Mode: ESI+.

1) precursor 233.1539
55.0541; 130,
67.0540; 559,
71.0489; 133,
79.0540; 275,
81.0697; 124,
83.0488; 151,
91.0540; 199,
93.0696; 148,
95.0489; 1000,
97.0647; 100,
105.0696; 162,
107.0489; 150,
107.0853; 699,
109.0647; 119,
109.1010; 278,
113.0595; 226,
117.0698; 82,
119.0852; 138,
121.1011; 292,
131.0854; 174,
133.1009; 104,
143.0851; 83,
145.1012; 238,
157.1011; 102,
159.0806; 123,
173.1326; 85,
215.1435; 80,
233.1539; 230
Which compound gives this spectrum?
Composition C15H21O2+; not identified further. Retention time: 8.2 min.
Peak assignments: 55.0541 = C4H7+; 67.0540 = C5H7+; 71.0489 = C4H7O+; 79.0540 = C6H7+; 81.0697 = C6H9+; 83.0488 = C5H7O+; 91.0540 = C7H7+; 93.0696 = C7H9+; 95.0489 = C6H7O+; 97.0647 = C6H9O+; 105.0696 = C8H9+; 107.0489 = C7H7O+; 107.0853 = C8H11+; 109.0647 = C7H9O+; 109.1010 = C8H13+; 113.0595 = C6H9O2+; 117.0698 = C9H9+; 119.0852 = C9H11+; 121.1011 = C9H13+; 131.0854 = C10H11+; 133.1009 = C10H13+; 143.0851 = C11H11+ (C4H10O2 lost); 145.1012 = C11H13+ (C4H8O2 lost); 157.1011 = C12H13+ (C3H8O2 lost); 159.0806 = C11H11O+ (C4H10O lost); 173.1326 = C13H17+ (C2H4O2 lost); 215.1435 = C15H19O+ (H2O lost); 233.1539 = precursor

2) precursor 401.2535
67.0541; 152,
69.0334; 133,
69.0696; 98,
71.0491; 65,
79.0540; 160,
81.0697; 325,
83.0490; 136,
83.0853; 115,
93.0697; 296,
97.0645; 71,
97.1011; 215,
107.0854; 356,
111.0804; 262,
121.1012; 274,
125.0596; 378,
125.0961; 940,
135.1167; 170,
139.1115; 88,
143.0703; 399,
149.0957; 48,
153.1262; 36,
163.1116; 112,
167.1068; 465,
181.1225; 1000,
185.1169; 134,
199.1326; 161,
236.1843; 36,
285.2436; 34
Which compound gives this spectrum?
Likely formula C21H36O7 ([M+H]+, ion C21H37O7+). Class: Carboxylic acids and derivatives. Retention time: 8.5 min.
Structure candidates for C21H36O7 [M+H]+, most likely first: Bonactin, CCC(O)CC1CCC(C(C)C(=O)OC(C)CC2CCC(C(C)C(=O)O)O2)O1 0.46; Feigrisolide C, CCC(O)CC1CCC(O)C(C)C(=O)OC(C)CC2CCC(O2)C(C)C(=O)O1 0.16; homononactyl nonactate, CCC(CC1CCC(C(C)C(=O)O)O1)OC(=O)C(C)C1CCC(CC(C)O)O1 0.11; none of these 0.27
Peak assignments: 67.0541 = C5H7+; 69.0334 = C4H5O+; 69.0696 = C5H9+; 71.0491 = C4H7O+; 79.0540 = C6H7+; 81.0697 = C6H9+; 83.0490 = C5H7O+; 83.0853 = C6H11+; 93.0697 = C7H9+; 97.0645 = C6H9O+; 97.1011 = C7H13+; 107.0854 = C8H11+; 111.0804 = C7H11O+; 121.1012 = C9H13+; 125.0596 = C7H9O2+; 125.0961 = C8H13O+; 135.1167 = C10H15+; 139.1115 = C9H15O+; 143.0703 = C7H11O3+; 149.0957 = C10H13O+; 163.1116 = C11H15O+; 167.1068 = C10H15O2+; 181.1225 = C11H17O2+; 185.1169 = C10H17O3+; 199.1326 = C11H19O3+

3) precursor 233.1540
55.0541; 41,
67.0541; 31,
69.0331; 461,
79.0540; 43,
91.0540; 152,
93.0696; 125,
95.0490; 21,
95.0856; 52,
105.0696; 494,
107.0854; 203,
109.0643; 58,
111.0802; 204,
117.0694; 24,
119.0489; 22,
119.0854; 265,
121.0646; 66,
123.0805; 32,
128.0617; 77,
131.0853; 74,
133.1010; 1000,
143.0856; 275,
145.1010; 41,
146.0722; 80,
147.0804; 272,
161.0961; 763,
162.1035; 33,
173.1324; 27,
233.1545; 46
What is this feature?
Composition C15H21O2+; not identified further. Retention time: 7.8 min.
Peak assignments: 55.0541 = C4H7+; 69.0331 = C4H5O+; 79.0540 = C6H7+; 91.0540 = C7H7+; 93.0696 = C7H9+; 95.0856 = C7H11+; 105.0696 = C8H9+; 107.0854 = C8H11+; 109.0643 = C7H9O+; 111.0802 = C7H11O+; 119.0854 = C9H11+; 121.0646 = C8H9O+; 131.0853 = C10H11+; 133.1010 = C10H13+; 143.0856 = C11H11+ (C4H10O2 lost); 145.1010 = C11H13+ (C4H8O2 lost); 147.0804 = C10H11O+ (C5H10O lost); 161.0961 = C11H13O+ (C4H8O lost); 233.1545 = precursor

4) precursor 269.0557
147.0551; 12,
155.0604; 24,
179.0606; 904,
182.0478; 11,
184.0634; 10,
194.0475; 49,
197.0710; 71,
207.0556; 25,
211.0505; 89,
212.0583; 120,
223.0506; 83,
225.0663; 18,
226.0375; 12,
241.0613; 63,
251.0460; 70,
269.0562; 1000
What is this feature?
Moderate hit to Phenazine-1,6-dicarboxylic acid, O=C(O)c1cccc2nc3c(C(=O)O)cccc3nc12; C14H8N2O4 as [M+H]+. The formula is firmer than the structure. (Organoheterocyclic compounds > Diazanaphthalenes). Retention time: 5.4 min.
Peak assignments: 155.0604 = C10H7N2+; 179.0606 = C12H7N2+ (C2H2O4 lost); 197.0710 = C12H9N2O+ (C2O3 lost); 211.0505 = C12H7N2O2+ (C2H2O2 lost); 212.0583 = C12H8N2O2+•; 223.0506 = C13H7N2O2+ (CH2O2 lost); 241.0613 = C13H9N2O3+ (CO lost); 269.0562 = precursor

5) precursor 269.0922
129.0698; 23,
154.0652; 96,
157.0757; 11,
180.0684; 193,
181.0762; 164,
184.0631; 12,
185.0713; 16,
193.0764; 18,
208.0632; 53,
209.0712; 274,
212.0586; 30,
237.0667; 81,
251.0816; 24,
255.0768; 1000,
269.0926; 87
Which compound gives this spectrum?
Likely formula C15H12N2O3 ([M+H]+, ion C15H13N2O3+). Retention time: 6.2 min.
Structure candidates for C15H12N2O3 [M+H]+, most likely first: methyl 6-(hydroxymethyl)phenazine-1-carboxylate, COC(=O)c1cccc2nc3c(CO)cccc3nc12 0.31; methyl 2-(2-hydroxyphenyl)-1H-benzimidazole-4-carboxylate, COC(=O)c1cccc2[nH]c(-c3ccccc3O)nc12 0.04; COC(=O)c1cccc2c1NC(=O)c1ccccc1N2 0.03; none of these 0.62
Peak assignments: 154.0652 = C11H8N+; 180.0684 = C12H8N2+•; 181.0762 = C12H9N2+ (C3H4O3 lost); 209.0712 = C13H9N2O+ (C2H4O2 lost); 255.0768 = C14H11N2O3+ (CH2 lost); 269.0926 = precursor

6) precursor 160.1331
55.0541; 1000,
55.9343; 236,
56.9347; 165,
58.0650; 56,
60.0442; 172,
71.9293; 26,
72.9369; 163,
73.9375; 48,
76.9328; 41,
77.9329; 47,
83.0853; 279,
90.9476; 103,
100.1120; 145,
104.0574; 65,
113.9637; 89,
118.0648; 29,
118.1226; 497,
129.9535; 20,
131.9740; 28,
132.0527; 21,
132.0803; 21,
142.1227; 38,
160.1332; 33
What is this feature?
Composition C8H18NO2+; not identified further. Retention time: 3.6 min.
Peak assignments: 55.0541 = C4H7+; 58.0650 = C3H8N+; 60.0442 = C2H6NO+; 83.0853 = C6H11+ (C2H7NO2 lost); 100.1120 = C6H14N+ (C2H4O2 lost); 118.1226 = C6H16NO+ (C2H2O lost); 160.1332 = precursor

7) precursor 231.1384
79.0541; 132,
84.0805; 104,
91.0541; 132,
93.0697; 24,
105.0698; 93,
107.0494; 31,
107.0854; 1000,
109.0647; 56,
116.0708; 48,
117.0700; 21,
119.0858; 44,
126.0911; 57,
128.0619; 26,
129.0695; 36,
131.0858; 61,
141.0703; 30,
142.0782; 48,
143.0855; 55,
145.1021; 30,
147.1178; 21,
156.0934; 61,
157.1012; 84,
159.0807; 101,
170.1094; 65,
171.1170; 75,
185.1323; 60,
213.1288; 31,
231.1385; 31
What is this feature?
Precursor ion composition C15H19O2+; no structure assigned. Retention time: 5.7 min.
Peak assignments: 79.0541 = C6H7+; 91.0541 = C7H7+; 105.0698 = C8H9+; 107.0854 = C8H11+; 109.0647 = C7H9O+; 119.0858 = C9H11+; 131.0858 = C10H11+; 143.0855 = C11H11+ (C4H8O2 lost); 157.1012 = C12H13+ (C3H6O2 lost); 159.0807 = C11H11O+ (C4H8O lost); 171.1170 = C13H15+ (C2H4O2 lost); 185.1323 = C14H17+ (CH2O2 lost); 231.1385 = precursor

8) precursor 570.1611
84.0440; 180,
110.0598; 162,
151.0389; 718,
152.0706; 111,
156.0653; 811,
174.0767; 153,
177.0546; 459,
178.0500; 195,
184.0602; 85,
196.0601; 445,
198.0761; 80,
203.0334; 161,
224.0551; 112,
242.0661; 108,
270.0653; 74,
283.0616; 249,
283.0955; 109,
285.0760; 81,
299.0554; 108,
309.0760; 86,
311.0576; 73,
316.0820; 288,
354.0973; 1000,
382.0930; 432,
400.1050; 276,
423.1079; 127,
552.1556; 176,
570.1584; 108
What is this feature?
Likely formula C28H27NO12 ([M+H]+, ion C28H28NO12+). Retention time: 4.6 min.
Peak assignments: 84.0440 = C4H6NO+; 110.0598 = C6H8NO+; 151.0389 = C8H7O3+; 152.0706 = C8H10NO2+; 156.0653 = C7H10NO3+; 174.0767 = C7H12NO4+; 177.0546 = C10H9O3+; 178.0500 = C9H8NO3+; 184.0602 = C8H10NO4+; 196.0601 = C9H10NO4+; 198.0761 = C9H12NO4+; 203.0334 = C11H7O4+; 224.0551 = C10H10NO5+; 242.0661 = C10H12NO6+; 283.0955 = C17H15O4+; 285.0760 = C16H13O5+; 299.0554 = C16H11O6+; 309.0760 = C18H13O5+; 316.0820 = C16H14NO6+; 354.0973 = C19H16NO6+; 423.1079 = C23H19O8+; 570.1584 = precursor

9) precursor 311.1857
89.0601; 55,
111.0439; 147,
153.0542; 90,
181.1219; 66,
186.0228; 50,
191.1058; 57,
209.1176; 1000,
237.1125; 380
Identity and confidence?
Composition C17H27O5+; not identified further. Retention time: 8.9 min.
Peak assignments: 111.0439 = C6H7O2+; 153.0542 = C8H9O3+; 181.1219 = C11H17O2+; 191.1058 = C12H15O2+; 209.1176 = C12H17O3+; 237.1125 = C13H17O4+ (C4H10O lost)

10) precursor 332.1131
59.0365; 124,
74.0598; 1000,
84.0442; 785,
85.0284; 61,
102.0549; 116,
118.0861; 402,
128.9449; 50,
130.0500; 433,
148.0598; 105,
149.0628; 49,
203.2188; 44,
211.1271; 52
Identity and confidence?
Formula C17H17NO6 ([M+H]+), rings plus double bonds: 10. No structure assigned. Retention time: 5.6 min.
Peak assignments: 74.0598 = C3H8NO+; 84.0442 = C4H6NO+; 85.0284 = C4H5O2+; 102.0549 = C4H8NO2+; 118.0861 = C5H12NO2+; 130.0500 = C5H8NO3+; 148.0598 = C5H10NO4+

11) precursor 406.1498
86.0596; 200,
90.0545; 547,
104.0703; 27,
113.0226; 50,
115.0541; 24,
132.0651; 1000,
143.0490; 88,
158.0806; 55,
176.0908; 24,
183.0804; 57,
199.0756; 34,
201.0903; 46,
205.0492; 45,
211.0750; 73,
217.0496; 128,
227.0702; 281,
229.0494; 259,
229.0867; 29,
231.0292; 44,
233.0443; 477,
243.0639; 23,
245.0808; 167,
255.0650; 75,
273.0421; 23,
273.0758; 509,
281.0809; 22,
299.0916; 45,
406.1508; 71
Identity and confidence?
Composition C20H24NO8+; not identified further. Retention time: 4.4 min.
Peak assignments: 86.0596 = C4H8NO+; 90.0545 = C3H8NO2+; 113.0226 = C5H5O3+; 132.0651 = C5H10NO3+; 143.0490 = C10H7O+; 158.0806 = C7H12NO3+; 183.0804 = C13H11O+; 201.0903 = C13H13O2+; 205.0492 = C11H9O4+; 211.0750 = C14H11O2+; 217.0496 = C12H9O4+; 227.0702 = C14H11O3+; 229.0494 = C13H9O4+; 231.0292 = C12H7O5+; 233.0443 = C12H9O5+; 245.0808 = C14H13O4+; 255.0650 = C15H11O4+; 273.0758 = C15H13O5+; 299.0916 = C17H15O5+; 406.1508 = precursor

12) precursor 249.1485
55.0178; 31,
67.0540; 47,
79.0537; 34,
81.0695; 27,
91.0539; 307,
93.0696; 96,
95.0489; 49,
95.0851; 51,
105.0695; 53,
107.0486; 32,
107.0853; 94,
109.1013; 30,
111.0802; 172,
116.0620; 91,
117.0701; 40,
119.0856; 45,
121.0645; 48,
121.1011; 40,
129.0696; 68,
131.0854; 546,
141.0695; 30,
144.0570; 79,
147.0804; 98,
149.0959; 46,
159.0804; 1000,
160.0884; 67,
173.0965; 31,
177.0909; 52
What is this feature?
Composition C15H21O3+; not identified further. Retention time: 5.7 min.
Peak assignments: 67.0540 = C5H7+; 91.0539 = C7H7+; 93.0696 = C7H9+; 95.0489 = C6H7O+; 95.0851 = C7H11+; 105.0695 = C8H9+; 107.0853 = C8H11+; 111.0802 = C7H11O+; 119.0856 = C9H11+; 121.0645 = C8H9O+; 129.0696 = C10H9+; 131.0854 = C10H11+; 147.0804 = C10H11O+; 149.0959 = C10H13O+; 159.0804 = C11H11O+ (C4H10O2 lost); 177.0909 = C11H13O2+ (C4H8O lost)

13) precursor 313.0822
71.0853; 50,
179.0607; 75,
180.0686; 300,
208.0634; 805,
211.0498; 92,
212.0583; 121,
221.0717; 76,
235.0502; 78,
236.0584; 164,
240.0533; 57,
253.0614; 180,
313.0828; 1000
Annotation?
Likely formula C16H12N2O5 ([M+H]+, ion C16H13N2O5+). Retention time: 5.1 min.
Peak assignments: 179.0607 = C12H7N2+; 180.0686 = C12H8N2+•; 208.0634 = C13H8N2O+•; 211.0498 = C12H7N2O2+; 212.0583 = C12H8N2O2+•; 221.0717 = C14H9N2O+ (C2H4O4 lost); 236.0584 = C14H8N2O2+•; 253.0614 = C14H9N2O3+ (C2H4O2 lost); 313.0828 = precursor

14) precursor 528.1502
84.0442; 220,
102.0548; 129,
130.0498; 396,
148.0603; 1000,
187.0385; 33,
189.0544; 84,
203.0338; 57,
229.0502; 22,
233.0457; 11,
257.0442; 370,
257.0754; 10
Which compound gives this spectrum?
Precursor ion composition C26H26NO11+; no structure assigned. Retention time: 3.8 min.
Peak assignments: 189.0544 = C11H9O3+; 203.0338 = C11H7O4+; 257.0442 = C14H9O5+

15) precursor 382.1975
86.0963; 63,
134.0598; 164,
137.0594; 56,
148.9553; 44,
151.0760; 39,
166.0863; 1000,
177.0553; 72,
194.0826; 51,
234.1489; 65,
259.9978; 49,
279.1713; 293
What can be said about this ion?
Likely formula C18H27N3O6 ([M+H]+, ion C18H28N3O6+). Class: Carboxylic acids and derivatives. Retention time: 3.6 min.
Peak assignments: 86.0963 = C5H12N+; 134.0598 = C8H8NO+; 137.0594 = C8H9O2+; 166.0863 = C9H12NO2+; 177.0553 = C10H9O3+; 234.1489 = C14H20NO2+

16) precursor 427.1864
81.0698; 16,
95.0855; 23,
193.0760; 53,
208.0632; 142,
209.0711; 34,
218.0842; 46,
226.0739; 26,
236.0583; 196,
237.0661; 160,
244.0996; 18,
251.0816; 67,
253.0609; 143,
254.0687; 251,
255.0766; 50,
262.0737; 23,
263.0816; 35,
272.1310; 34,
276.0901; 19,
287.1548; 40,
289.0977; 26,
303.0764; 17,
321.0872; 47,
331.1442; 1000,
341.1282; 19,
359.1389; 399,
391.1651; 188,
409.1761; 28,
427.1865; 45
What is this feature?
Likely formula C23H26N2O6 ([M+H]+, ion C23H27N2O6+). Class: Diazanaphthalenes. Retention time: 7.0 min.
Peak assignments: 193.0760 = C13H9N2+; 208.0632 = C13H8N2O+•; 236.0583 = C14H8N2O2+•; 237.0661 = C14H9N2O2+; 251.0816 = C15H11N2O2+; 253.0609 = C14H9N2O3+; 254.0687 = C14H10N2O3+•; 255.0766 = C14H11N2O3+; 287.1548 = C20H19N2+; 331.1442 = C21H19N2O2+ (C2H8O4 lost); 359.1389 = C22H19N2O3+ (CH8O3 lost); 391.1651 = C23H23N2O4+ (2 H2O lost); 427.1865 = precursor

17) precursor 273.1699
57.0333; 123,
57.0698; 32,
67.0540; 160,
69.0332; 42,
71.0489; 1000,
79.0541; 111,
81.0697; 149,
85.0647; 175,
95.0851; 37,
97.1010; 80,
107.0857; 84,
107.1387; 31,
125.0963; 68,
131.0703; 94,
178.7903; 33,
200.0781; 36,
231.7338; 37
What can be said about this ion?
Likely formula C14H24O5 ([M+H]+, ion C14H25O5+). Retention time: 4.6 min.
Structure candidates for C14H24O5 [M+H]+, most likely first: CC(=O)C=CCCC(C)OC1OC(C)C(O)CC1O 0.50; CC12CC(O)C(C3OCCCC3O)OC1CCCO2 0.04; none of these 0.46
Peak assignments: 57.0333 = C3H5O+; 67.0540 = C5H7+; 69.0332 = C4H5O+; 71.0489 = C4H7O+; 79.0541 = C6H7+; 81.0697 = C6H9+; 85.0647 = C5H9O+; 97.1010 = C7H13+; 107.0857 = C8H11+; 125.0963 = C8H13O+; 131.0703 = C6H11O3+

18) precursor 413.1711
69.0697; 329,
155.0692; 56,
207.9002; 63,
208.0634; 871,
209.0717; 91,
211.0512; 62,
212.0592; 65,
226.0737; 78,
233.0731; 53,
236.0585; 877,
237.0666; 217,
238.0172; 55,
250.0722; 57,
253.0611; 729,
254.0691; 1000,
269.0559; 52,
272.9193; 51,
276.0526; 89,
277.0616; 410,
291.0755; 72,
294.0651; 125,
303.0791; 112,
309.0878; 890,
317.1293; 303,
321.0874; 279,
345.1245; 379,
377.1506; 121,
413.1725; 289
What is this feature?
Likely formula C22H24N2O6 ([M+H]+, ion C22H25N2O6+). Class: Diazanaphthalenes. Retention time: 6.5 min.
Peak assignments: 69.0697 = C5H9+; 155.0692 = C8H11O3+; 208.0634 = C13H8N2O+•; 209.0717 = C13H9N2O+; 236.0585 = C14H8N2O2+•; 253.0611 = C14H9N2O3+; 254.0691 = C14H10N2O3+•; 269.0559 = C14H9N2O4+; 413.1725 = precursor

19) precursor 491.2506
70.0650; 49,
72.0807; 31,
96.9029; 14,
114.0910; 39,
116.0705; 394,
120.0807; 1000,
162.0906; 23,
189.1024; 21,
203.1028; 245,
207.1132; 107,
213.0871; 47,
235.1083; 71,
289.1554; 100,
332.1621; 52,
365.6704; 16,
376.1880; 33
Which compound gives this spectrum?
Likely formula C24H34N4O7 ([M+H]+, ion C24H35N4O7+). Class: Polypeptides. Retention time: 4.9 min.
Structure candidates for C24H34N4O7 [M+H]+, most likely first: CC(=O)NC(C(=O)NC(Cc1ccccc1)C(=O)NC(CO)C(=O)N1CCCC1C(=O)O)C(C)C (in silico) 0.18; none of these 0.82
Peak assignments: 70.0650 = C4H8N+; 116.0705 = C5H10NO2+; 120.0807 = C8H10N+; 203.1028 = C8H15N2O4+; 207.1132 = C11H15N2O2+; 213.0871 = C9H13N2O4+; 235.1083 = C12H15N2O3+

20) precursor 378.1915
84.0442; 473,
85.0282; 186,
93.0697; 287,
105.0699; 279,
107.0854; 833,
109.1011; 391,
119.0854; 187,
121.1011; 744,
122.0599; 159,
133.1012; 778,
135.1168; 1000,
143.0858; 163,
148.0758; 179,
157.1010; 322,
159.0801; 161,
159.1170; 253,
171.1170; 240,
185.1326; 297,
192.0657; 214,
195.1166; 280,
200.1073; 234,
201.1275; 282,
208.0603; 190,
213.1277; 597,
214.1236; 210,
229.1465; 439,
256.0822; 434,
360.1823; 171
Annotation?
Composition C20H28NO6+; not identified further. Retention time: 8.1 min.
Peak assignments: 84.0442 = C4H6NO+; 85.0282 = C4H5O2+; 93.0697 = C7H9+; 105.0699 = C8H9+; 107.0854 = C8H11+; 109.1011 = C8H13+; 119.0854 = C9H11+; 121.1011 = C9H13+; 122.0599 = C7H8NO+; 133.1012 = C10H13+; 135.1168 = C10H15+; 143.0858 = C11H11+; 148.0758 = C9H10NO+; 157.1010 = C12H13+; 159.0801 = C11H11O+; 159.1170 = C12H15+; 171.1170 = C13H15+; 185.1326 = C14H17+; 192.0657 = C10H10NO3+; 195.1166 = C15H15+; 200.1073 = C13H14NO+; 201.1275 = C14H17O+; 208.0603 = C10H10NO4+; 213.1277 = C15H17O+; 229.1465 = C15H19NO+•; 256.0822 = C11H14NO6+

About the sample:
Source: Amycolatopsis japonicum
Mass spectrometer: Orbitrap ID-X
Preparation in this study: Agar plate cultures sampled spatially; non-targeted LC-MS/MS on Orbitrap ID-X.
Genotype: EDDS gene deletion mutant
Setting: agar plate
Project: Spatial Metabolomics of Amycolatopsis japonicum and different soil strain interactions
